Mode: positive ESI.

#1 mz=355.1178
**tall** 137.060 [C8H9O2+]; 145.029 [C9H5O2+]; 177.055 [C10H9O3+]
**medium** 138.063; 178.058; 203.071 [C12H11O3+]; 231.065 [C13H11O4+]; 259.097 [C15H15O4+]
**short** 117.034; 285.112
ID: Ion C20H19O6+, likely [M+H]+ of C20H18O6; structure open. (p = 0.86). Observed at 4.2 min.
Candidates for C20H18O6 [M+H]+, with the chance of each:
  COc1cc(C=CC(=O)C(=C=O)Cc2ccc(O)c(OC)c2)ccc1O 13%
  COc1cc(C=CC(=O)CC(=O)C=Cc2ccc(O)c(O)c2)ccc1O 7%
  1,6-bis(4-hydroxy-3-methoxyphenyl)hexa-1,5-diene-3,4-dione, COc1cc(C=CC(=O)C(=O)C=Cc2ccc(O)c(OC)c2)ccc1O 4%
  none of these 76%

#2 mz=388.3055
**tall** 71.086 [C5H11+]; 81.034 [C5H5O+]; 81.070 [C6H9+]; 95.049 [C6H7O+]; 95.086 [C7H11+]; 121.101 [C9H13+]; 137.060 [C8H9O2+]; 193.123 [C12H17O2+]; 203.143 [C14H19O+]; 317.247 [C21H33O2+]
ID: Ion C21H42NO5+, likely [M+NH4]+ of C21H38O5; structure open. Class: Fatty Acyls. (p = 0.90). Observed at 4.3 min.

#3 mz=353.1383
**tall** 137.060 [C8H9O2+]; 177.055 [C10H9O3+]; 259.097 [C15H15O4+]
**medium** 145.029 [C9H5O2+]; 161.060 [C10H9O2+]; 197.060 [C13H9O2+]; 229.086 [C14H13O3+]; 253.086 [C16H13O3+]; 285.112 [C17H17O4+]; 336.290
ID: The ion is C21H21O5+. (p = 1.00). Observed at 4.3 min.

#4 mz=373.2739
**tall** 81.070 [C6H9+]; 93.070 [C7H9+]; 95.086 [C7H11+]; 109.101 [C8H13+]; 121.101 [C9H13+]; 135.117 [C10H15+]; 149.096 [C10H13O+]; 355.263 [C24H35O2+]
**medium** 159.117 [C12H15+]; 189.128 [C13H17O+]
ID: The ion is C24H37O3+. (p = 1.00). Observed at 4.3 min.

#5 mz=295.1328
**tall** 121.065 [C8H9O+]; 147.081 [C10H11O+]; 149.060 [C9H9O2+]
**medium** 107.049 [C7H7O+]; 122.068; 133.065 [C9H9O+]; 148.084; 150.063; 295.133 [C19H19O3+ (precursor)]
**short** 93.070
ID: The ion is C19H19O3+. (p = 0.94). Observed at 4.3 min.

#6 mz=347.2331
**tall** 347.233 [C20H31N2O3+ (precursor)]
**medium** 113.060 [C6H9O2+]; 149.071 [C8H9N2O+]; 175.087 [C10H11N2O+]; 192.066 [C10H10NO3+]; 218.081 [C12H12NO3+]; 221.092 [C11H13N2O3+]
**short** 270.185 [C18H24NO+]; 287.212 [C18H27N2O+]; 295.227
ID: Ion C20H31N2O3+, likely [M+H]+ of C20H30N2O3; structure open. (p = 0.82). Observed at 4.3 min.

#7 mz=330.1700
**tall** 107.049 [C7H7O+]; 121.065 [C8H9O+]; 147.081 [C10H11O+]; 149.060 [C9H9O2+]; 212.238; 226.123 [C15H16NO+]; 244.133 [C15H18NO2+]; 312.290
**medium** 83.049 [C5H7O+]; 277.216
ID: The ion is C19H24NO4+. (p = 0.98). Observed at 4.3 min.

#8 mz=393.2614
**tall** 393.261 [C21H38NaO5+ (precursor)]
**medium** 149.024; 333.240 [C19H34NaO3+]
**short** 118.050; 150.027; 155.070 [C8H11O3+]; 265.141 [C13H22NaO4+]; 283.152 [C13H24NaO5+]; 332.229; 334.244
ID: Ion C21H38NaO5+, likely [M+Na]+ of C21H38O5; structure open. (p = 0.92). Observed at 4.3 min.
Candidates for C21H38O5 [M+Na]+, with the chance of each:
  1,4r-diacetoxy-2r-hydroxy-n-heptadeca-16-ene, C=CCCCCCCCCCCCC(CC(O)COC(C)=O)OC(C)=O 5%
  [(2R,4R)-2-acetyloxy-1-hydroxyheptadec-16-en-4-yl] acetate, C=CCCCCCCCCCCCC(CC(CO)OC(C)=O)OC(C)=O 3%
  none of these 92%

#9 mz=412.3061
**tall** 118.050 [C4H8NO3+]; 394.295 [C23H40NO4+]
**medium** 72.045 [C3H6NO+]; 95.086 [C7H11+]; 121.101 [C9H13+]; 135.117 [C10H15+]; 155.070 [C8H11O3+]; 177.055 [C10H9O3+]; 294.243 [C18H32NO2+]; 395.299
ID: Ion C23H42NO5+, likely [M+H]+ of C23H41NO5; structure open. (p = 0.73). Observed at 4.3 min.

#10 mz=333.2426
**tall** 67.055 [C5H7+]; 81.034 [C5H5O+]; 81.070 [C6H9+]; 93.070 [C7H9+]; 95.049 [C6H7O+]; 95.086 [C7H11+]; 107.049 [C7H7O+]; 121.101 [C9H13+]; 133.101 [C10H13+]
**medium** 107.086 [C8H11+]
ID: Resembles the [M+H]+ spectrum of 5-(1,2,4a,5-tetramethyl-7-oxo-3,4,8,8a-tetrahydro-2H-naphthalen-1-yl)-3-methylpentanoic acid (CC1=CC(=O)CC2C1(C)CCC(C)C2(C)CCC(C)CC(=O)O, m/z 321.2424); the precursor differs by +C. So [M+H]+ of C21H32O3. The scaffold is a hypothesis. Observed at 4.3 min.

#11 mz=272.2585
**tall** 272.258 [C16H34NO2+ (precursor)]
**medium** 57.070 [C4H9+]; 58.066 [C3H8N+]; 71.086 [C5H11+]; 90.977; 95.086 [C7H11+]; 104.071 [C4H10NO2+]; 201.055; 254.211; 254.248 [C16H32NO+]
ID: The ion is C16H34NO2+. (p = 1.00). Observed at 4.4 min.

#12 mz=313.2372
**tall** 107.049 [C7H7O+]; 121.065 [C8H9O+]; 133.065 [C9H9O+]
**medium** 69.070 [C5H9+]; 81.070 [C6H9+]; 85.101 [C6H13+]; 95.085 [C7H11+]; 121.101 [C9H13+]; 149.060 [C9H9O2+]; 295.227 [C18H31O3+]
ID: The ion is C18H33O4+. (p = 1.00). Observed at 4.5 min.

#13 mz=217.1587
**tall** 119.086 [C9H11+]; 121.101 [C9H13+]; 217.159 [C15H21O+ (precursor)]
**medium** 79.054 [C6H7+]; 80.948; 83.049 [C5H7O+]; 105.070 [C8H9+]; 129.070 [C10H9+]; 131.086 [C10H11+]; 177.055
ID: The ion is C15H21O+. (p = 1.00). Observed at 4.5 min.

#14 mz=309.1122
**tall** 147.044 [C9H7O2+]; 225.091 [C15H13O2+]
**medium** 107.049 [C7H7O+]; 121.065 [C8H9O+]; 131.049 [C9H7O+]; 148.048; 226.094; 309.112 [C19H17O4+ (precursor)]
**short** 119.049 [C8H7O+]; 189.055 [C11H9O3+]
ID: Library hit: Bisdemethoxycurcumin; C19H16O4; [M+H]+; O=C(C=Cc1ccc(O)cc1)CC(=O)C=Cc1ccc(O)cc1. The spectrum does not separate it from 5-hydroxy-1,7-bis(4-hydroxyphenyl)hepta-1,4,6-trien-3-one (O=C(C=Cc1ccc(O)cc1)C=C(O)C=Cc1ccc(O)cc1). Belongs to Phenylpropanoids and polyketides / Diarylheptanoids. Observed at 4.6 min.

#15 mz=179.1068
**tall** 69.034 [C4H5O+]; 111.968; 123.081 [C8H11O+]; 151.112 [C10H15O+]; 179.107 [C11H15O2+ (precursor)]
**medium** 57.034 [C3H5O+]; 123.117 [C9H15+]; 135.117 [C10H15+]; 137.096 [C9H13O+]; 138.091
ID: The ion is C11H15O2+. (p = 0.99). Observed at 4.6 min.

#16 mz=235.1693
**tall** 125.096 [C8H13O+]; 137.096 [C9H13O+]; 151.112 [C10H15O+]; 179.107 [C11H15O2+]
**medium** 69.034 [C4H5O+]; 83.049 [C5H7O+]; 109.101 [C8H13+]; 119.086 [C9H11+]; 180.110; 235.169 [C15H23O2+ (precursor)]
ID: The ion is C15H23O2+. (p = 1.00). Observed at 4.6 min.

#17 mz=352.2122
**tall** 317.175 [C19H25O4+]
**medium** 179.071 [C10H11O3+]; 219.102 [C13H15O3+]; 318.178
**short** 71.086; 81.070 [C6H9+]; 180.074; 191.071; 299.164; 335.186 [C19H27O5+]
ID: Ion C19H30NO5+, likely [M+NH4]+ of C19H26O5; structure open. (p = 0.97). Observed at 4.6 min.

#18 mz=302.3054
**tall** 302.305 [C18H40NO2+ (precursor)]
**medium** 81.070 [C6H9+]; 88.076; 95.086 [C7H11+]; 106.086; 149.096; 284.295 [C18H38NO+]
**short** 70.065; 72.081; 285.188
ID: The ion is C18H40NO2+. (p = 1.00). Observed at 4.7 min.

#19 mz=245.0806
**tall** 161.060 [C10H9O2+]; 175.076 [C11H11O2+]
**medium** 124.087; 162.063; 176.079; 203.071 [C12H11O3+]; 213.055 [C13H9O3+]; 226.180; 245.081 [C14H13O4+ (precursor)]
**short** 177.055 [C10H9O3+]
ID: The ion is C14H13O4+. (p = 1.00). Observed at 4.7 min.
Candidates, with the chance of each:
  COc1cc(C=CC2CC(O)=CC(=O)O2)ccc1O as [M+H-H2O]+ 9%
  COc1ccc(C=Cc2cc(=O)cc(O)o2)cc1 as [M+H]+ (in silico) 4%
  none of these 87%

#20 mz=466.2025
**tall** 466.202 [C27H29FNO5+ (precursor)]
**medium** 101.060 [C5H9O2+]; 264.082 [C17H11FNO+]; 276.082 [C18H11FNO+]; 302.098 [C20H13FNO+]; 306.129 [C20H17FNO+]; 318.129; 320.145 [C21H19FNO+]; 362.155; 406.181 [C25H25FNO3+]
ID: Ion C27H29FNO5+, likely [M+H]+ of C27H28FNO5; structure open. (p = 0.92). Observed at 4.7 min.
Candidates, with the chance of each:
  CC(C)c1c(C(=O)O)c(-c2ccccc2)c(-c2ccc(F)cc2)n1CCC1CC(O)CC(=O)O1 as [M+H]+ 8%
  CC(C)n1c(CCC2CC(O)CC(=O)O2)c(-c2ccc(F)cc2)c(-c2ccccc2)c1C(=O)O as [M+H]+ 7%
  CC(C)c1c2c(c(-c3ccc(F)cc3)n1CCC(O)CC(O)CC(=O)O)-c1ccccc1C2=O as [M+H]+ (in silico) 7%
  CC(C)c1c(C(=O)O)c(-c2ccccc2)c(-c2ccc(F)cc2)n1CCC(O)CC(O)CC(=O)O as [M+H-H2O]+ 4%
  none of these 74%
